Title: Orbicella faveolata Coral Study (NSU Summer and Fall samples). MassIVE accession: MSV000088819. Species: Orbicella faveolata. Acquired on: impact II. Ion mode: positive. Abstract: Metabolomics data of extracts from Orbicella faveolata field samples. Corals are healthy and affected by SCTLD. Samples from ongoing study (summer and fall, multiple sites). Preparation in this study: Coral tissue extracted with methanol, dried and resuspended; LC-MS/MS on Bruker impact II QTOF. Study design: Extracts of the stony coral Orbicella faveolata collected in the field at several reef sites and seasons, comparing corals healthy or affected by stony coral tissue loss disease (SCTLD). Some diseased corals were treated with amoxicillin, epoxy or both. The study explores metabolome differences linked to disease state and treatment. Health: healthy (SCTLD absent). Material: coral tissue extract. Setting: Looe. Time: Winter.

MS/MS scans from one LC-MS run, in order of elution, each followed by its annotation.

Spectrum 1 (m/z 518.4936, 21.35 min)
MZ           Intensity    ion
79.0545      4
81.0707      5            C6H9+
82.0661      4
91.0547      4
93.0705      4            C7H9+
94.0657      13           C6H8N+
95.0856      4            C7H11+
96.0815      4
105.0702     4
107.0852     3
133.1030     3
250.2541     6            C17H32N+
256.2652     4
262.2536     100          C18H32N+
263.2566     14
280.2644     14           C18H34NO+
500.4843     5            C34H62NO+ loss of H2O
518.4941     45           precursor
What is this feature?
Composition C34H64NO2+; not identified further.

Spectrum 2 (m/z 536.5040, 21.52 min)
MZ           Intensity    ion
81.0703      3
82.0655      4
91.0549      4
93.0709      4
94.0657      15           C6H8N+
95.0862      5            C7H11+
96.0813      3
119.0865     3
121.1023     3
133.1011     3
250.2535     9            C17H32N+
256.2650     4
262.2537     100          C18H32N+
263.2571     17
280.2651     15
500.4849     4            C34H62NO+ loss of 2 H2O
518.4937     43           C34H64NO2+ loss of H2O
519.4973     13
Annotation?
Likely formula C34H65NO3 ([M+H]+, ion C34H66NO3+).

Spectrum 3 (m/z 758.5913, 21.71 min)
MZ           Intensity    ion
86.0971      4
144.1026     7            C7H14NO2+
184.0739     90
236.1507     34
276.2710     9
456.3708     5
474.3798     18           C26H52NO6+
475.3846     6
520.3659     36           C30H50NO6+
521.3674     9
738.5875     5
758.5938     100          precursor
What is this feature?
DGTS 36:5, C46H79NO7, [M+H]+; DGTS or DGTA betaine lipid by its class-specific fragments. Only the total of carbons and double bonds is known.

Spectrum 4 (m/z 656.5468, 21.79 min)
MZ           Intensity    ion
85.0290      40           C4H5O2+
85.1020      2
86.0320      2
95.0856      2
104.1079     3
144.1025     15           C7H14NO2+
162.1134     4            C7H16NO3+
236.1500     71           C10H22NO5+
237.1528     8
428.3388     14           C24H46NO5+
429.3415     4
446.3496     74           C24H48NO6+
447.3530     18
448.3541     3
654.5671     37
656.5466     100          precursor
Which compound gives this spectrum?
[M+H]+ of DGTS 28:0, C38H73NO7 (rule-based lipid annotation).

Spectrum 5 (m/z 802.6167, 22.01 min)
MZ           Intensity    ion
73.0293      2
86.0970      4            C5H12N+
104.1076     100          C5H14NO+
105.1111     6
132.1024     35           C6H14NO2+
133.1055     2
178.1081     6            C7H16NO4+
184.0740     3
472.3661     2
800.6057     42
802.6201     57           precursor
Best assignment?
Likely formula C48H83NO8 ([M+H]+, ion C48H84NO8+). Class: Glycerolipids.

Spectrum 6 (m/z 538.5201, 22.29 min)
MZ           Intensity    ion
79.0543      2
81.0707      2
82.0659      5            C5H8N+
95.0864      2
252.2691     11           C17H34N+
253.2715     2
262.2543     3
264.2698     100          C18H34N+
265.2735     17
282.2799     13           C18H36NO+
283.2827     3
502.4969     3
520.5095     24           C34H66NO2+ loss of H2O
521.5136     8
Best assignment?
Cer 18:1;O2/16:0, C34H67NO3, [M+H]+; ceramide by its class-specific fragments.

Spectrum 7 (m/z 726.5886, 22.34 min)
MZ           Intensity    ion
81.0715      7
91.0551      6            C7H7+
93.0704      4            C7H9+
104.1077     87           C5H14NO+
105.1117     5
121.1010     6            C9H13+
132.1021     25           C6H14NO2+
133.1030     5
178.1078     6            C7H16NO4+
184.0729     6
203.1796     5            C15H23+
266.2845     5            C18H36N+
361.2746     28           C23H37O3+
362.2789     7
364.2634     15           C25H34NO+
583.5071     5            C39H67O3+ loss of C3H13NO5
724.5287     18
726.5894     100          precursor
Annotation?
Likely formula C42H79NO8 ([M+H]+, ion C42H80NO8+).

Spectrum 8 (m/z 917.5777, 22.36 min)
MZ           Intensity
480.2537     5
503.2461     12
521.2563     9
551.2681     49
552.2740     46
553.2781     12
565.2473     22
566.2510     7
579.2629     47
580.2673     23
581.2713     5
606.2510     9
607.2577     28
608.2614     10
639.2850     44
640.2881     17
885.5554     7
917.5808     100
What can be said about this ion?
No annotation.

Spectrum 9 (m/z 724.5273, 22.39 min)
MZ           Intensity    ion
81.0711      12
91.0554      12
93.0705      11           C7H9+
95.0861      11           C7H11+
104.1076     100          C5H14NO+
119.0865     14           C9H11+
121.1013     12           C9H13+
129.0563     11
132.1025     26           C6H14NO2+
133.1026     12
178.1079     10           C7H16NO4+
266.2841     16           C18H36N+
361.2749     66           C23H37O3+
362.2783     12
364.2627     46
583.5115     14           C39H67O3+ loss of C2H8NO4P
584.5140     10           C39H68O3+•
724.5280     57           precursor
What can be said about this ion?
Likely formula C41H74NO7P ([M+H]+, ion C41H75NO7P+). Class: Glycerophospholipids.

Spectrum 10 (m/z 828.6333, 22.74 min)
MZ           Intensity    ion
73.0294      1
86.0971      3            C5H12N+
104.1076     68           C5H14NO+
105.1113     4
132.1024     24           C6H14NO2+
133.1055     2
178.1085     4
184.0741     5
500.3965     1
828.6361     100          precursor
Which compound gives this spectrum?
Ion formula probably C50H86NO8+.

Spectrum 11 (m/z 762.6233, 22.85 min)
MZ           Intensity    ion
86.0963      4
101.0716     56
104.1080     13
125.0000     5
144.1018     5            C7H14NO2+
184.0736     100
185.0767     7
236.1502     19           C10H22NO5+
498.3818     5
522.3809     8            C30H52NO6+
523.3840     5
760.6073     49
762.6224     51           precursor
Best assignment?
Level 3: DGTS 36:3 | C46H83NO7 | [M+H]+.

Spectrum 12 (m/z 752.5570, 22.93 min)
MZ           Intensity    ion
81.0707      14           C6H9+
91.0550      16           C7H7+
93.0705      15           C7H9+
95.0865      23           C7H11+
104.1079     76           C5H14NO+
105.0706     14           C8H9+
107.0864     14           C8H11+
119.0858     17           C9H11+
121.1021     13           C9H13+
132.1023     21           C6H14NO2+
168.0788     14           C5H15NO3P+
294.3183     20
307.3012     16           C21H39O+
361.2754     100          C23H37O3+
362.2784     24
392.2938     62
611.5414     23           C41H71O3+ loss of C2H8NO4P
752.5610     98           precursor
Which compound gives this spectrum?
[M+H]+ of PE O-38:5, C43H78NO7P.

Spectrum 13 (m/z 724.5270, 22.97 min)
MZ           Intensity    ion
79.0543      20           C6H7+
81.0704      25           C6H9+
91.0548      28           C7H7+
93.0704      26           C7H9+
95.0862      33           C7H11+
105.0702     23           C8H9+
107.0864     22           C8H11+
119.0861     27           C9H11+
121.1016     18           C9H13+
133.1013     18           C10H13+
203.1808     20
266.2847     29           C18H36N+
279.2700     18
361.2753     100          C23H37O3+
362.2779     24
364.2630     56
583.5110     24           C39H67O3+ loss of C2H8NO4P
724.5292     81           precursor
Which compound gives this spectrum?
Composition C41H75NO7P+; not identified further. Class: Glycerophospholipids.

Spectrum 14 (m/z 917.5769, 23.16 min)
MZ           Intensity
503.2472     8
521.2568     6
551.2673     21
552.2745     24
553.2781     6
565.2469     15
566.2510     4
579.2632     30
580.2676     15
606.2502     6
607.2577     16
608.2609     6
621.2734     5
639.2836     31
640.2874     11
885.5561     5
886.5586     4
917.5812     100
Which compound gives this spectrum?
Unknown.

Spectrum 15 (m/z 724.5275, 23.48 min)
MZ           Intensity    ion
79.0553      18
81.0703      24           C6H9+
91.0547      21           C7H7+
93.0701      23           C7H9+
95.0866      28
105.0706     20           C8H9+
107.0861     19           C8H11+
119.0861     22           C9H11+
121.1018     19           C9H13+
129.0555     14           C6H9O3+
133.1018     20           C10H13+
266.2850     23           C18H36N+
279.2691     16           C19H35O+
361.2753     100          C23H37O3+
362.2790     28
364.2631     65
583.5100     23           C39H67O3+ loss of C2H8NO4P
724.5300     83           precursor
Which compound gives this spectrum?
Composition C41H75NO7P+; not identified further.
